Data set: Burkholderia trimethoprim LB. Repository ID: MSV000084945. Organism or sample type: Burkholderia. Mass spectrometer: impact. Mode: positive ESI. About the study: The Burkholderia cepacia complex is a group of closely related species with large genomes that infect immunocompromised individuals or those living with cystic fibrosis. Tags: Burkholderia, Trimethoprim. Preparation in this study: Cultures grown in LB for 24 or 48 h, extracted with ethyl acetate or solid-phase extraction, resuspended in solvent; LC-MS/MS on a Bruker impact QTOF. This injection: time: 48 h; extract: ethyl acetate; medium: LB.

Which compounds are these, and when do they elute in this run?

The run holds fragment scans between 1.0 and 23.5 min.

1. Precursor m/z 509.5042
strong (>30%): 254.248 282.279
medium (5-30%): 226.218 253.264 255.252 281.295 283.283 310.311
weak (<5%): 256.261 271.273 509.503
Ion C32H65N2O2+, likely [M+H]+ of C32H64N2O2; structure open. Likely class: Fatty Acyls. (p = 0.95). Eluted at 1245 s.
Annotated peaks: 509.503: C32H65N2O2+ (precursor) | 310.311: C20H40NO+ | 282.279: C18H36NO+ | 281.295: C18H37N2+ | 254.248: C16H32NO+ | 253.264: C16H33N2+ | 226.218: C14H28NO+
Structure candidates for C32H64N2O2 [M+H]+, most likely first: N-[2-(tetradecanoylamino)ethyl]hexadecanamide, CCCCCCCCCCCCCCCC(=O)NCCNC(=O)CCCCCCCCCCCCC: 0.50 | none of these: 0.50

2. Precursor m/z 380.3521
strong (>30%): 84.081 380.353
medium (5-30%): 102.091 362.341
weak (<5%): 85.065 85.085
Composition C24H46NO2+; not identified further. (p = 0.98). Eluted at 1038 s.
Annotated peaks: 380.353: C24H46NO2+ (precursor) | 362.341: C24H44NO+ loss of H2O | 102.091: C5H12NO+ | 85.065: C5H9O+ | 84.081: C5H10N+

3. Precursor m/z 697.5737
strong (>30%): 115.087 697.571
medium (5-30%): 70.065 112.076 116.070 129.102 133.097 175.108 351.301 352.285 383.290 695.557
Ion C40H77N2O7+, likely [M+H]+ of C40H76N2O7; structure open. (p = 0.92). Eluted at 1157 s.
Annotated peaks: 697.571: C40H77N2O7+ (precursor) | 383.290: C21H39N2O4+ | 352.285: C21H38NO3+ | 351.301: C21H39N2O2+ | 175.108: C7H15N2O3+ | 133.097: C5H13N2O2+ | 129.102: C6H13N2O+ | 116.070: C5H10NO2+ | 115.087: C5H11N2O+ | 112.076: C6H10NO+ | 70.065: C4H8N+

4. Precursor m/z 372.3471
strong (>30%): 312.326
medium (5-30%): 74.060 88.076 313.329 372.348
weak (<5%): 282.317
Ion C22H46NO3+, likely [M+H]+ of C22H45NO3; structure open. (p = 0.96). Eluted at 1106 s.
Annotated peaks: 372.348: C22H46NO3+ (precursor) | 312.326: C20H42NO+ loss of C2H4O2 | 88.076: C4H10NO+ | 74.060: C3H8NO+

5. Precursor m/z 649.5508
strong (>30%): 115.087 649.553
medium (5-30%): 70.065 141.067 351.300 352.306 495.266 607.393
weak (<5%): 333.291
Ion C39H73N2O5+, likely [M+H]+ of C39H72N2O5; structure open. Likely class: Carboxylic acids and derivatives. (p = 0.92). Eluted at 1235 s.
Annotated peaks: 649.553: C39H73N2O5+ (precursor) | 351.300: C21H39N2O2+ | 333.291: C21H37N2O+ | 115.087: C5H11N2O+ | 70.065: C4H8N+
Structure candidates for C39H72N2O5 [M+H]+, most likely first: CCCCCCC=CCCCCCCCCC(O)C(=O)OC(CCCCCCCCCCCCC)CC(=O)NC1CCCNC1=O: 0.48 | CCCCCC=CCC=CCCCCCCCC(=O)OC(CCCCCCCC)CCCCCCC(=O)NC(CCCN)C(=O)O: 0.06 | CCCCCCCCCCCCCC(CC(=O)NC1CCCN=C1O)OC(=O)CCCCCCCC=CCC(O)CCCCCC (in silico): 0.05 | none of these: 0.41

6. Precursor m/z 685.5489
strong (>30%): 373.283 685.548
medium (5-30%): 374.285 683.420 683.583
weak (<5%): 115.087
Composition C40H74N2NaO5+; not identified further. Likely class: Carboxylic acids and derivatives. (p = 0.95). Eluted at 1302 s.
Structure candidates for C40H74N2O5 [M+Na]+, most likely first: Cepaciamide A, CCCCCCCCCCCCCC(CC(=O)NC1CCCNC1=O)OC(=O)C(O)CCC1CC1CCCCCCCCCCCC: 0.16 | CCCCCCCCCCCCCC(CC(=O)NC1CCCNC1=O)OC(=O)C(O)CCCCCCCCC1CC1CCCCCC: 0.11 | none of these: 0.73

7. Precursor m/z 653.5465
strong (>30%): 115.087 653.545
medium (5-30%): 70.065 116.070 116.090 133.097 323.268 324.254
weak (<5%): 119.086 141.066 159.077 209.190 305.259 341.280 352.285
Ion C38H73N2O6+, likely [M+H]+ of C38H72N2O6; structure open. Likely class: Carboxylic acids and derivatives. (p = 1.00). Eluted at 1153 s.
Annotated peaks: 653.545: C38H73N2O6+ (precursor) | 341.280: C19H37N2O3+ | 324.254: C19H34NO3+ | 323.268: C19H35N2O2+ | 305.259: C19H33N2O+ | 159.077: C6H11N2O3+ | 133.097: C5H13N2O2+ | 116.070: C5H10NO2+ | 115.087: C5H11N2O+ | 70.065: C4H8N+
Structure candidates for C38H72N2O6 [M+H]+, most likely first: CCCCCCCCCCCC(CC(=O)NC(CCCN)C(=O)O)OC(=O)CC(O)CCCCCCCC1CC1CCCCCC (in silico): 0.10 | CCCCCCCCCCCC(CC(=O)NC(CCCN)C(=O)O)OC(=O)C(O)CCCCCCCCC1CC1CCCCCC (in silico): 0.05 | none of these: 0.85

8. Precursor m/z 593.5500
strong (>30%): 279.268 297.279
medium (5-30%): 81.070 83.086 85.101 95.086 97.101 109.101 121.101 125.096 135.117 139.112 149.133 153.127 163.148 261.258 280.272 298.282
Composition C38H73O4+; not identified further. (p = 0.98). Eluted at 1019 s.
Annotated peaks: 297.279: C19H37O2+ | 279.268: C19H35O+ | 261.258: C19H33+ | 163.148: C12H19+ | 153.127: C10H17O+ | 149.133: C11H17+ | 139.112: C9H15O+ | 135.117: C10H15+ | 125.096: C8H13O+ | 121.101: C9H13+ | 109.101: C8H13+ | 97.101: C7H13+ | 95.086: C7H11+ | 85.101: C6H13+ | 83.086: C6H11+ | 81.070: C6H9+

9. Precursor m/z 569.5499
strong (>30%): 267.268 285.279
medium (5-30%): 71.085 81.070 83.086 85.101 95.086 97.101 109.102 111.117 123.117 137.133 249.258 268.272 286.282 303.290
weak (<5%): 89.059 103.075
Composition C36H73O4+; not identified further. (p = 1.00). Eluted at 1037 s.
Annotated peaks: 303.290: C18H39O3+ | 285.279: C18H37O2+ | 267.268: C18H35O+ | 249.258: C18H33+ | 137.133: C10H17+ | 123.117: C9H15+ | 111.117: C8H15+ | 109.102: C8H13+ | 103.075: C5H11O2+ | 97.101: C7H13+ | 95.086: C7H11+ | 85.101: C6H13+ | 83.086: C6H11+ | 81.070: C6H9+ | 71.085: C5H11+

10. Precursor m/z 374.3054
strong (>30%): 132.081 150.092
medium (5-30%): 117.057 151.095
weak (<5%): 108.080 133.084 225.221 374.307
Composition C24H40NO2+; not identified further. (p = 0.99). Eluted at 1124 s.
Annotated peaks: 374.307: C24H40NO2+ (precursor) | 225.221: C15H29O+ | 150.092: C9H12NO+ | 132.081: C9H10N+

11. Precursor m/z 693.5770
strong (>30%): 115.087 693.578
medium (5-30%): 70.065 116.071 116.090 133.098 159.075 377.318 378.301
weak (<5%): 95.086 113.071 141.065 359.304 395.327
Ion C41H77N2O6+, likely [M+H]+ of C41H76N2O6; structure open. (p = 0.95). Eluted at 1281 s.
Annotated peaks: 693.578: C41H77N2O6+ (precursor) | 395.327: C23H43N2O3+ | 378.301: C23H40NO3+ | 377.318: C23H41N2O2+ | 359.304: C23H39N2O+ | 159.075: C6H11N2O3+ | 133.098: C5H13N2O2+ | 116.071: C5H10NO2+ | 115.087: C5H11N2O+ | 70.065: C4H8N+
